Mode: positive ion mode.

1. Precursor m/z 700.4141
81.0706	15	C6H9+
93.0703	14	C7H9+
95.0860	17	C7H11+
109.1013	16	C8H13+
121.1015	31	C9H13+
123.1171	13	C9H15+
135.1170	13	C10H15+
137.1327	11	C10H17+
139.1120	12	C9H15O+
140.1796	5
151.1122	6	C10H15O+
167.1068	22	C10H15O2+
175.8480	5
208.8485	6
269.2260	12	C20H29+
287.2367	30	C20H31O+
293.2498	6
305.2471	83	C20H33O2+
323.2577	100	C20H35O3+
341.2689	11	C20H37O4+
359.2789	5	C20H39O5+
613.6249	6
Call: Ion C32H62NO15+, likely [M+NH4]+ of C32H58O15; structure open. Likely class: Prenol lipids. Confidence 0.95. RT 4.9 min.

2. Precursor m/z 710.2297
85.0291	5	C4H5O2+
102.0521	4
109.0287	40	C6H5O2+
127.0389	14	C6H7O3+
145.0499	8	C6H9O4+
201.0553	7	C12H9O3+
207.0641	4
233.0810	8	C13H13O4+
245.0439	6	C13H9O5+
265.0858	7	C17H13O3+
272.8995	4
297.1117	19	C18H17O4+
323.0911	100	C19H15O5+
340.0949	12	C19H16O6+•
341.1018	39	C19H17O6+
350.0858	4
351.0868	17	C20H15O6+
431.1123	9
449.1239	24
485.1433	9	C25H25O10+
513.1398	44	C26H25O11+
Call: Ion C32H40NO17+, likely [M+NH4]+ of C32H36O17; structure open. Likely class: Lignan glycosides. Confidence 0.96. RT 4.7 min.

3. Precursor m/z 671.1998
82.0842	6
83.9264	7
102.0299	6
121.8396	6
137.0599	16	C8H9O2+
159.9510	5
165.0928	7
280.0761	6
314.9644	6
355.0807	100	C19H15O7+
422.0330	6
491.1327	33	C27H23O9+
509.1443	69	C27H25O10+
Call: Composition C33H35O15+; not identified further. Confidence 1.00. RT 5.0 min.

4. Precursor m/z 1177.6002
83.0498	15	C5H7O+
85.0290	100	C4H5O2+
97.0291	6	C5H5O2+
97.0656	5	C6H9O+
109.0650	15	C7H9O+
111.0444	29	C6H7O2+
115.0757	15	C6H11O2+
127.0390	9	C6H7O3+
129.0547	73	C6H9O3+
145.0497	8	C6H9O4+
147.0652	26	C6H11O4+
147.1174	5	C11H15+
153.0544	8	C8H9O3+
157.1012	7	C12H13+
163.0600	7	C6H11O5+
167.1067	18	C10H15O2+
171.0649	6	C8H11O4+
239.0911	32	C12H15O5+
253.1949	72	C19H25+
257.1018	12	C12H17O6+
271.2054	57	C19H27O+
273.0974	5	C12H17O7+
275.1122	14	C12H19O7+
293.1230	23	C12H21O8+
309.1190	6	C12H21O9+
397.3108	12	C27H41O2+
415.3209	40	C27H43O3+
577.3781	7
Call: Composition C57H93O25+; not identified further. Likely class: Steroids and steroid derivatives. Confidence 1.00. RT 5.0 min.

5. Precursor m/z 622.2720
85.0288	23	C4H5O2+
91.0547	7	C7H7+
97.0288	9	C5H5O2+
99.0442	3
103.0394	14	C4H7O3+
109.0288	25	C6H5O2+
110.1338	3
127.0391	100	C6H7O3+
145.0496	50	C6H9O4+
163.0601	13	C6H11O5+
169.0497	5	C8H9O4+
187.0601	32	C8H11O5+
205.0704	9	C8H13O6+
211.0593	4
229.0706	6	C10H13O6+
229.1088	3
235.0604	4
247.0816	3
253.0707	15	C12H13O6+
271.0811	35	C12H15O7+
289.0918	19	C12H17O8+
307.1049	3
379.1033	5
397.1127	12
415.1235	23	C18H23O11+
433.1347	14	C18H25O12+
451.1449	6	C18H27O13+
588.3620	4
Call: Ion C27H44NO15+, likely [M+NH4]+ of C27H40O15; structure open. Confidence 0.95. RT 4.6 min.

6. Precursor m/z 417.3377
81.0705	39	C6H9+
99.0809	56	C6H11O+
109.1017	15	C8H13+
113.0961	13	C7H13O+
121.1013	10	C9H13+
127.1120	12	C8H15O+
133.1012	9	C10H13+
135.1170	8	C10H15+
147.1164	7	C11H15+
149.1326	8	C11H17+
157.1014	11	C12H13+
159.1167	17	C12H15+
167.0703	47	C9H11O3+
173.0602	8	C11H9O2+
173.1332	8	C13H17+
181.0497	25
185.1332	9	C14H17+
213.1639	10	C16H21+
239.1796	7
253.1950	37
255.2103	28	C19H27+
271.2057	74	C19H27O+
283.2421	18	C21H31+
337.2910	10	C25H37+
381.3160	26	C27H41O+
387.1443	13
399.3256	100	C27H43O2+
417.3353	23	C27H45O3+ precursor
Call: Composition C27H45O3+; not identified further. Likely class: Steroids and steroid derivatives. Confidence 1.00. RT 5.3 min.

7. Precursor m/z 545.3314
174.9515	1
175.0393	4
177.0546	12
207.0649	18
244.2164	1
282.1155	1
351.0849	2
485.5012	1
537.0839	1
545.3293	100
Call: Unknown. RT 5.3 min.

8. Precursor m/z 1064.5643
85.0289	14	C4H5O2+
99.0446	6	C5H7O2+
100.1206	6
111.0446	10	C6H7O2+
112.0038	6
119.1184	8
125.0966	6	C8H13O+
129.0545	14	C6H9O3+
153.0546	8	C8H9O3+
157.0488	6	C7H9O4+
175.0601	8	C7H11O5+
239.0913	10	C12H15O5+
257.1027	7	C12H17O6+
267.1754	15	C19H23O+
285.1848	50	C19H25O2+
293.1234	9	C12H21O8+
303.1968	18	C19H27O3+
318.2841	7
383.2961	10	C26H39O2+
393.2790	21	C27H37O2+
411.2892	100	C27H39O3+
429.2987	25	C27H41O4+
447.2517	11	C29H35O4+
447.3103	98	C27H43O5+
652.6516	7
713.8878	7
720.7345	7
747.1345	8
Call: Ion C51H86NO22+, likely [M+NH4]+ of C51H82O22; structure open. Likely class: Steroids and steroid derivatives. Confidence 0.98. RT 6.9 min.

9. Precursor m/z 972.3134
109.0287	4
127.0392	3
145.0282	3
177.0546	100	C10H9O3+
303.0863	23	C16H15O6+
423.1302	2
515.1552	10	C26H27O11+
Call: Ion C46H54NO22+, likely [M+NH4]+ of C46H50O22; structure open. Likely class: Carboxylic acids and derivatives. Confidence 0.96. RT 6.5 min.
Chance of each structure for C46H50O22 [M+NH4]+: COc1cc(C=CC(=O)OCC2OC(CO)(OC3OC(COC(C)=O)C(OC(=O)C=Cc4ccc(O)c(OC)c4)C(O)C3OC(C)=O)C(OC(=O)C=Cc3ccc(O)c(OC)c3)C2O)ccc1O (in silico), p=13%; COc1cc(C=CC(=O)OCC2OC(COC(=O)C=Cc3ccc(O)c(OC)c3)(OC3OC(COC(C)=O)C(O)C(O)C3OC(C)=O)C(OC(=O)C=Cc3ccc(O)c(OC)c3)C2O)ccc1O, p=10%; COc1cc(C=CC(=O)OCC2OC(CO)(OC3OC(COC(=O)C=Cc4ccc(O)c(OC)c4)C(OC(C)=O)C(O)C3OC(C)=O)C(OC(=O)C=Cc3ccc(O)c(OC)c3)C2O)ccc1O (in silico), p=5%; none of these, p=72%

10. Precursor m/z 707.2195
69.0342	2
97.0287	5	C5H5O2+
99.0446	5	C5H7O2+
109.0287	7	C6H5O2+
127.0390	21	C6H7O3+
145.0283	5	C9H5O2+
145.0492	2
175.0388	7	C10H7O3+
177.0545	100	C10H9O3+
195.0650	4
207.0651	71	C11H11O4+
321.0974	5	C16H17O7+
339.1074	30	C16H19O8+
351.1079	4	C17H19O8+
369.1183	4	C17H21O9+
Call: Composition C33H39O17+; not identified further. Likely class: Cinnamic acids and derivatives. Confidence 0.98. RT 4.6 min.
Chance of each structure for C33H40O18 [M+H-H2O]+: 2-Feruloyl-1-sinapoylgentiobiose, COc1cc(C=CC(=O)OC2C(OC(=O)C=Cc3cc(OC)c(O)c(OC)c3)OC(COC3OC(CO)C(O)C(O)C3O)C(O)C2O)ccc1O, p=8%; COc1cc(C=CC(=O)OC2C(O)C(CO)OC(OC3(CO)OC(COC(=O)C=Cc4cc(OC)c(O)c(OC)c4)C(O)C3O)C2O)ccc1O, p=6%; COc1cc(C=CC(=O)OCC2OC(CO)(OC3OC(CO)C(O)C(OC(=O)C=Cc4cc(OC)c(O)c(OC)c4)C3O)C(O)C2O)ccc1O, p=5%; Arillanin A, COc1cc(C=CC(=O)OC2C(O)C(CO)OC2(CO)OC2OC(COC(=O)C=Cc3cc(OC)c(O)c(OC)c3)C(O)C(O)C2O)ccc1O, p=3%; none of these, p=78%

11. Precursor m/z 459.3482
62.9240	4
85.0294	11	C4H5O2+
95.0864	12	C7H11+
109.1014	31	C8H13+
119.0856	9	C9H11+
123.1173	9	C9H15+
127.0390	11	C6H7O3+
135.1171	32	C10H15+
137.0954	7	C9H13O+
145.0498	8	C6H9O4+
165.0911	100	C10H13O2+
175.1485	22	C13H19+
177.0546	10	C10H9O3+
193.1591	40	C13H21O+
211.1697	41	C13H23O2+
337.2390	9	C20H33O4+
337.2743	12	C21H37O3+
Call: Tentative composition C29H47O4+. Confidence 0.90. RT 5.2 min.

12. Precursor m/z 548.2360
61.0294	3
69.0344	4	C4H5O+
79.0552	2
85.0290	77	C4H5O2+
85.0654	31	C5H9O+
91.0396	8	C3H7O3+
97.0288	19	C5H5O2+
99.0448	3
105.0338	10	C7H5O+
109.0293	4
123.0443	84	C7H7O2+
127.0391	37	C6H7O3+
145.0496	100	C6H9O4+
163.0602	27	C6H11O5+
189.0914	4	C12H13O2+
211.0967	3
229.1090	6
285.0980	5	C13H17O7+
325.1144	3
Call: Ion C24H38NO13+, likely [M+NH4]+ of C24H34O13; structure open. Likely class: Fatty Acyls. Confidence 0.99. RT 4.8 min.

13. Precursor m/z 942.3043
109.0290	4	C6H5O2+
147.0442	14	C9H7O2+
177.0546	100	C10H9O3+
285.0782	2
303.0866	26	C16H15O6+
393.1205	2
464.0981	2
515.1559	8	C26H27O11+
747.1084	2
Call: Ion C45H52NO21+, likely [M+NH4]+ of C45H48O21; structure open. Likely class: Carboxylic acids and derivatives. Confidence 1.00. RT 6.5 min.
Chance of each structure for C45H48O21 [M+NH4]+: COc1cc(C=CC(=O)OCC2OC(CO)(OC3OC(COC(C)=O)C(OC(=O)C=Cc4ccc(O)cc4)C(O)C3OC(C)=O)C(OC(=O)C=Cc3ccc(O)c(OC)c3)C2O)ccc1O (in silico), p=17%; COc1cc(C=CC(=O)OCC2OC(COC(=O)C=Cc3ccc(O)cc3)(OC3OC(COC(C)=O)C(O)C(O)C3OC(C)=O)C(OC(=O)C=Cc3ccc(O)c(OC)c3)C2O)ccc1O, p=6%; none of these, p=77%

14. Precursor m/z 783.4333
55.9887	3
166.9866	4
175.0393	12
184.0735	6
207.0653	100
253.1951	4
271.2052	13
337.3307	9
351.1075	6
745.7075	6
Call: Unassigned. RT 5.6 min.

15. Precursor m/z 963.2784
71.0499	4
85.0292	4
128.9925	5
175.0396	5	C10H7O3+
207.0650	79	C11H11O4+
287.0548	100	C15H11O6+
369.1165	8
449.1058	5
655.1639	51	C32H31O15+
763.2609	4
817.2202	12	C38H41O20+
Call: Ion C44H51O24+, likely [M+H]+ of C44H50O24; structure open. Likely class: Flavonoids. Confidence 0.96. RT 4.5 min.
Chance of each structure for C44H50O24 [M+H]+: COc1cc(C=CC(=O)OCC2OC(Oc3cc(O)c4c(=O)c(OC5OC(CO)C(O)C(O)C5OC5OC(C)C(O)C(O)C5O)c(-c5ccc(O)cc5)oc4c3)C(O)C(O)C2O)cc(OC)c1O (in silico), p=7%; COc1cc(C=CC(=O)OCC2OC(OC3C(Oc4c(-c5ccc(O)cc5)oc5cc(OC6OC(C)C(O)C(O)C6O)cc(O)c5c4=O)OC(CO)C(O)C3O)C(O)C(O)C2O)cc(OC)c1O, p=5%; COc1cc(C=CC(=O)OC2C(OC3C(Oc4c(-c5ccc(O)cc5)oc5cc(OC6OC(C)C(O)C(O)C6O)cc(O)c5c4=O)OC(CO)C(O)C3O)OC(CO)C(O)C2O)cc(OC)c1O, p=4%; COc1cc(C=CC(=O)OCC2OC(Oc3cc(O)c4c(=O)c(OC5OC(COC6OC(C)C(O)C(O)C6O)C(O)C(O)C5O)c(-c5ccc(O)cc5)oc4c3)C(O)C(O)C2O)cc(OC)c1O (in silico), p=3%; none of these, p=81%

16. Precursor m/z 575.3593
85.0290	20	C4H5O2+
85.0654	21	C5H9O+
97.0291	8	C5H5O2+
109.1016	11	C8H13+
127.0395	9	C6H7O3+
131.0853	6	C10H11+
145.0497	6	C6H9O4+
145.1015	8	C11H13+
147.1164	7	C11H15+
151.1120	19	C10H15O+
157.1012	19	C12H13+
159.1167	6	C12H15+
163.1116	100	C11H15O+
169.1230	6	C10H17O2+
177.1273	9	C12H17O+
181.1230	11	C11H17O2+
207.0656	17	C11H11O4+
227.1801	6	C17H23+
251.1791	12	C19H23+
253.1949	68	C19H25+
265.0240	6
271.2057	38	C19H27O+
281.2233	6
377.2827	24	C27H37O+
395.2951	25	C27H39O2+
413.3073	14	C27H41O3+
433.2532	7
557.3513	25
Call: Composition C33H51O8+; not identified further. Confidence 1.00. RT 4.9 min.

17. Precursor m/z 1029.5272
83.0498	7	C5H7O+
85.0290	19	C4H5O2+
92.9921	4
111.0442	4
121.1120	4
129.0548	14	C6H9O3+
159.0660	5	C7H11O4+
161.0915	4
267.1741	13	C19H23O+
285.1844	51	C19H25O2+
287.2009	4
333.0049	4
409.2737	6	C27H37O3+
411.2376	6	C22H35O7+
411.2895	92	C27H39O3+
420.7144	4
427.2811	4
429.3000	100	C27H41O4+
435.9170	5
447.2360	10
589.3367	9	C33H49O9+
591.3516	14	C33H51O9+
729.0470	4
735.3932	9	C39H59O13+
746.8391	5
Call: Composition C51H81O21+; not identified further. Likely class: Steroids and steroid derivatives. Confidence 0.99. RT 6.9 min.

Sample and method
Sample origin: Trachycarpus fortunei
MS platform: Orbitrap Fusion
Study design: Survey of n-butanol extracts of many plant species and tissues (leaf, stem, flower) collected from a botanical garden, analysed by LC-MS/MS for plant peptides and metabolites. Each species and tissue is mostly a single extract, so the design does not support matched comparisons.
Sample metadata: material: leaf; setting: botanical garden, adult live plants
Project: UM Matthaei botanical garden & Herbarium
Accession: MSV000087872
